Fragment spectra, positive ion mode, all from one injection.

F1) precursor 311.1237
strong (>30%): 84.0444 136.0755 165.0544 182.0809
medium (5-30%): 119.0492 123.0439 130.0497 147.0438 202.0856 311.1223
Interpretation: Level 2: Glutamyltyrosine | C14H18N2O6 | [M+H]+ | NC(CCC(=O)NC(Cc1ccc(O)cc1)C(=O)O)C(=O)O Stereochemistry is not determined. Compound class: Carboxylic acids and derivatives. Elutes at 33 s.
Peak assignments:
311.1223 C14H19N2O6+ precursor
202.0856 C12H12NO2+ loss of C2H7NO4
182.0809 C9H12NO3+ (*NC(Cc1ccc(O)cc1)C(=O)O)
165.0544 C9H9O3+ (*C(Cc1ccc(O)cc1)C(=O)O)
147.0438 C9H7O2+ loss of C5H12N2O4
136.0755 C8H10NO+ tyrosine immonium
130.0497 C5H8NO3+ (*C(=O)CCC(N)C(=O)O)
123.0439 C7H7O2+ loss of C7H12N2O4
119.0492 C8H7O+ loss of C6H12N2O5
84.0444 C4H6NO+

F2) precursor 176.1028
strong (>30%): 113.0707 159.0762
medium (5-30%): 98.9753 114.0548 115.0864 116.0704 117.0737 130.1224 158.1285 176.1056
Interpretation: Tentative: Citrulline (C6H13N3O3, [M+H]+), N=C(O)NCCCC(N)C(=O)O, or a close isomer. Class: Organic acids and derivatives / Carboxylic acids and derivatives. Elutes at 25 s.
Peak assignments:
159.0762 C6H11N2O3+ loss of NH3
116.0704 C5H10NO2+ loss of CH4N2O
115.0864 C5H11N2O+ loss of CH3NO2
114.0548 C5H8NO2+ loss of CH6N2O
113.0707 C5H9N2O+ loss of CH5NO2

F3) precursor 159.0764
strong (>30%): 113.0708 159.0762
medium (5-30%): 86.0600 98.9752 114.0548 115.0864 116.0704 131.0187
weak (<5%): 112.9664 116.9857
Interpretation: Ion formula C6H11N2O3+; adduct and structure open. Likely class: Carboxylic acids and derivatives. Confidence 1.00. Elutes at 27 s.
Peak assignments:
159.0762 C6H11N2O3+ precursor
116.0704 C5H10NO2+ loss of HNCO
115.0864 C5H11N2O+ loss of CO2
114.0548 C5H8NO2+ loss of CH3NO
113.0708 C5H9N2O+ loss of CH2O2
86.0600 C4H8NO+ loss of C2H3NO2

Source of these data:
Study organism: Homo sapiens
MS platform: Q Exactive
Preparation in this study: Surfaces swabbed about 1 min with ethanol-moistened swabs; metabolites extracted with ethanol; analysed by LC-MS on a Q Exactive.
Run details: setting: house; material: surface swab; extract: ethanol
Data set: Homechem LCMS data
